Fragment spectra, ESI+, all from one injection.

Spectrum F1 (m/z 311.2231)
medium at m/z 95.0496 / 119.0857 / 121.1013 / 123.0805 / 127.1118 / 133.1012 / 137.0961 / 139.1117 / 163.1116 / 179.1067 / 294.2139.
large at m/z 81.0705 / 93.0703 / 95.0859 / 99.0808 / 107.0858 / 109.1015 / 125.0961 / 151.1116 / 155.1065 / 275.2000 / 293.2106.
Composition C18H31O4+; not identified further. RT = 253 s.
Fragment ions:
- m/z 293.2106 C18H29O3+ loss of H2O
- m/z 275.2000 C18H27O2+ loss of 2 H2O
- m/z 179.1067 C11H15O2+ loss of C7H16O2
- m/z 163.1116 C11H15O+ loss of C7H16O3
- m/z 155.1065 C9H15O2+ loss of C9H16O2
- m/z 151.1116 C10H15O+ loss of C8H16O3
- m/z 139.1117 C9H15O+ loss of C9H16O3
- m/z 137.0961 C9H13O+ loss of C9H18O3
- m/z 133.1012 C10H13+ loss of C8H18O4
- m/z 127.1118 C8H15O+ loss of C10H16O3
- m/z 119.0857 C9H11+ loss of C9H20O4
- m/z 109.1015 C8H13+
- m/z 107.0858 C8H11+
- m/z 99.0808 C6H11O+
- m/z 95.0859 C7H11+
- m/z 95.0496 C6H7O+
- m/z 93.0703 C7H9+
- m/z 81.0705 C6H9+

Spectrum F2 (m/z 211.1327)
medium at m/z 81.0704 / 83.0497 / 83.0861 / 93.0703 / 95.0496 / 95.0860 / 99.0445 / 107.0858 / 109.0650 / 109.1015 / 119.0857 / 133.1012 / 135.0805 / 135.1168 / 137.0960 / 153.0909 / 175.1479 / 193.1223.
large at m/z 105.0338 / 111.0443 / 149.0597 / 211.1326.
Composition C12H19O3+; not identified further. RT = 254 s.
Fragment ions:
- m/z 211.1326 C12H19O3+ precursor
- m/z 193.1223 C12H17O2+ loss of H2O
- m/z 153.0909 C9H13O2+ loss of C3H6O
- m/z 149.0597 C9H9O2+ loss of C3H10O
- m/z 137.0960 C9H13O+ loss of C3H6O2
- m/z 135.1168 C10H15+ loss of C2H4O3
- m/z 133.1012 C10H13+ loss of C2H6O3
- m/z 119.0857 C9H11+ loss of C3H8O3
- m/z 111.0443 C6H7O2+ loss of C6H12O
- m/z 109.1015 C8H13+ loss of C4H6O3
- m/z 109.0650 C7H9O+ loss of C5H10O2
- m/z 107.0858 C8H11+ loss of C4H8O3
- m/z 105.0338 C7H5O+ loss of C5H14O2
- m/z 99.0445 C5H7O2+ loss of C7H12O
- m/z 95.0860 C7H11+ loss of C5H8O3
- m/z 95.0496 C6H7O+ loss of C6H12O2
- m/z 93.0703 C7H9+ loss of C5H10O3
- m/z 83.0861 C6H11+ loss of C6H8O3
- m/z 83.0497 C5H7O+ loss of C7H12O2
- m/z 81.0704 C6H9+ loss of C6H10O3

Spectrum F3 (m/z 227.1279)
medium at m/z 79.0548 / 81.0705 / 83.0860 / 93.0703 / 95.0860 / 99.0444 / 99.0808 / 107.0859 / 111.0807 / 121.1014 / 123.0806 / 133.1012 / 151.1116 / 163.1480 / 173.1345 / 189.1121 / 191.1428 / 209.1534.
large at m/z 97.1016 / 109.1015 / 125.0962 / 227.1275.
Composition C12H19O4+; not identified further. RT = 261 s.
Fragment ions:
- m/z 227.1275 C12H19O4+ precursor
- m/z 189.1121 C9H17O4+ loss of C3H2
- m/z 151.1116 C10H15O+ loss of C2H4O3
- m/z 133.1012 C10H13+ loss of C2H6O4
- m/z 111.0807 C7H11O+ loss of C5H8O3
- m/z 109.1015 C8H13+ loss of C4H6O4
- m/z 107.0859 C8H11+ loss of C4H8O4
- m/z 99.0808 C6H11O+ loss of C6H8O3
- m/z 99.0444 C5H7O2+ loss of C7H12O2
- m/z 97.1016 C7H13+ loss of C5H6O4
- m/z 95.0860 C7H11+ loss of C5H8O4
- m/z 93.0703 C7H9+ loss of C5H10O4
- m/z 83.0860 C6H11+ loss of C6H8O4
- m/z 81.0705 C6H9+ loss of C6H10O4
- m/z 79.0548 C6H7+ loss of C6H12O4

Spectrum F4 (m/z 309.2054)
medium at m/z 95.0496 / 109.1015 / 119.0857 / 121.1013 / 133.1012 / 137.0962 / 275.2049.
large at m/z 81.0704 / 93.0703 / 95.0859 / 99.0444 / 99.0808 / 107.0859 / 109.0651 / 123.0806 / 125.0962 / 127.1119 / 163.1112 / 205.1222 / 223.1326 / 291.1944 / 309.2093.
Composition C18H29O4+; not identified further. RT = 264 s.
Fragment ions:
- m/z 309.2093 C18H29O4+ precursor
- m/z 291.1944 C18H27O3+ loss of H2O
- m/z 223.1326 C13H19O3+ loss of C5H10O
- m/z 205.1222 C13H17O2+ loss of C5H12O2
- m/z 163.1112 C11H15O+ loss of C7H14O3
- m/z 137.0962 C9H13O+ loss of C9H16O3
- m/z 133.1012 C10H13+ loss of C8H16O4
- m/z 127.1119 C8H15O+ loss of C10H14O3
- m/z 119.0857 C9H11+ loss of C9H18O4
- m/z 109.1015 C8H13+
- m/z 109.0651 C7H9O+
- m/z 107.0859 C8H11+
- m/z 99.0808 C6H11O+
- m/z 99.0444 C5H7O2+
- m/z 95.0859 C7H11+
- m/z 95.0496 C6H7O+
- m/z 93.0703 C7H9+
- m/z 81.0704 C6H9+

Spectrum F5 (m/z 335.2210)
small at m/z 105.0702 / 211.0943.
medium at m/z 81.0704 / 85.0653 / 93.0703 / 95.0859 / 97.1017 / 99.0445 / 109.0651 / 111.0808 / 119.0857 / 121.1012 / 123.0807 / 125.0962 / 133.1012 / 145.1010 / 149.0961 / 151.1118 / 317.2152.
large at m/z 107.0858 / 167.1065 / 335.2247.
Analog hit: FA 18:3;O2 | [M+H-H2O]+ | delta +42.0106 | +C2H2O. (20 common, 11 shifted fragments) Ion formula C20H31O4+. The scaffold is a hypothesis. RT = 265 s.
Fragment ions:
- m/z 335.2247 C20H31O4+ precursor
- m/z 167.1065 C10H15O2+ loss of C10H16O2
- m/z 151.1118 C10H15O+ loss of C10H16O3
- m/z 145.1010 C11H13+ loss of C9H18O4
- m/z 133.1012 C10H13+
- m/z 119.0857 C9H11+
- m/z 111.0808 C7H11O+
- m/z 109.0651 C7H9O+
- m/z 107.0858 C8H11+
- m/z 105.0702 C8H9+
- m/z 99.0445 C5H7O2+
- m/z 97.1017 C7H13+
- m/z 95.0859 C7H11+
- m/z 93.0703 C7H9+
- m/z 85.0653 C5H9O+
- m/z 81.0704 C6H9+

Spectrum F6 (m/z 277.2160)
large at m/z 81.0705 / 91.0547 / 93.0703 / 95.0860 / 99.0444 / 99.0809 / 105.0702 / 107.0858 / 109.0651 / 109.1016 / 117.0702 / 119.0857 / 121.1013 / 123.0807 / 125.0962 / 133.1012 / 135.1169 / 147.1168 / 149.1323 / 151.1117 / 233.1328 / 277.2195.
Composition C18H29O2+; not identified further. RT = 265 s.
Fragment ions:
- m/z 277.2195 C18H29O2+ precursor
- m/z 151.1117 C10H15O+ loss of C8H14O
- m/z 149.1323 C11H17+ loss of C7H12O2
- m/z 147.1168 C11H15+ loss of C7H14O2
- m/z 135.1169 C10H15+ loss of C8H14O2
- m/z 133.1012 C10H13+ loss of C8H16O2
- m/z 119.0857 C9H11+ loss of C9H18O2
- m/z 117.0702 C9H9+ loss of C9H20O2
- m/z 109.1016 C8H13+ loss of C10H16O2
- m/z 109.0651 C7H9O+ loss of C11H20O
- m/z 107.0858 C8H11+ loss of C10H18O2
- m/z 105.0702 C8H9+ loss of C10H20O2
- m/z 99.0809 C6H11O+ loss of C12H18O
- m/z 99.0444 C5H7O2+ loss of C13H22
- m/z 95.0860 C7H11+ loss of C11H18O2
- m/z 93.0703 C7H9+ loss of C11H20O2
- m/z 91.0547 C7H7+ loss of C11H22O2
- m/z 81.0705 C6H9+ loss of C12H20O2

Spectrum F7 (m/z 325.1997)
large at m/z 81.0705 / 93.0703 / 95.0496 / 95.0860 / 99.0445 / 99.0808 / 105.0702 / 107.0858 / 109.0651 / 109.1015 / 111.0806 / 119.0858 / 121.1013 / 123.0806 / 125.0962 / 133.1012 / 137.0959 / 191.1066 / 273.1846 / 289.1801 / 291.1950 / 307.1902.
Composition C18H29O5+; not identified further. RT = 270 s.
Fragment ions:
- m/z 307.1902 C18H27O4+ loss of H2O
- m/z 289.1801 C18H25O3+ loss of 2 H2O
- m/z 191.1066 C12H15O2+ loss of C6H14O3
- m/z 137.0959 C9H13O+ loss of C9H16O4
- m/z 133.1012 C10H13+ loss of C8H16O5
- m/z 119.0858 C9H11+
- m/z 111.0806 C7H11O+
- m/z 109.1015 C8H13+
- m/z 109.0651 C7H9O+
- m/z 107.0858 C8H11+
- m/z 105.0702 C8H9+
- m/z 99.0808 C6H11O+
- m/z 99.0445 C5H7O2+
- m/z 95.0860 C7H11+
- m/z 95.0496 C6H7O+
- m/z 93.0703 C7H9+
- m/z 81.0705 C6H9+

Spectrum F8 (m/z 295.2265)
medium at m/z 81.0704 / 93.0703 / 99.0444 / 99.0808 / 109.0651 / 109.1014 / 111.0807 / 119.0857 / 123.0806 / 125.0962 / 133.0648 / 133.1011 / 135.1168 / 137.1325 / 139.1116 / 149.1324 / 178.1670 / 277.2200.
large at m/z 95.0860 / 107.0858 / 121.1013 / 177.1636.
Ion C18H31O3+, likely [M+H]+ of C18H30O3; structure open. RT = 272 s.
Fragment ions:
- m/z 177.1636 C13H21+ loss of C5H10O3
- m/z 149.1324 C11H17+ loss of C7H14O3
- m/z 139.1116 C9H15O+ loss of C9H16O2
- m/z 137.1325 C10H17+ loss of C8H14O3
- m/z 135.1168 C10H15+ loss of C8H16O3
- m/z 133.1011 C10H13+ loss of C8H18O3
- m/z 133.0648 C9H9O+ loss of C9H22O2
- m/z 119.0857 C9H11+ loss of C9H20O3
- m/z 111.0807 C7H11O+ loss of C11H20O2
- m/z 109.1014 C8H13+ loss of C10H18O3
- m/z 109.0651 C7H9O+ loss of C11H22O2
- m/z 107.0858 C8H11+ loss of C10H20O3
- m/z 99.0808 C6H11O+ loss of C12H20O2
- m/z 99.0444 C5H7O2+ loss of C13H24O
- m/z 95.0860 C7H11+
- m/z 93.0703 C7H9+
- m/z 81.0704 C6H9+

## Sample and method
Listed for the study as a whole: Homo sapiens, environmental samples
Mass spectrometer: Orbitrap (Q-Exactive)
Preparation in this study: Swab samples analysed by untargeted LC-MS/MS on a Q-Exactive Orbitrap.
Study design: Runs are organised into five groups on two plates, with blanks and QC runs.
Material: swab
Accession: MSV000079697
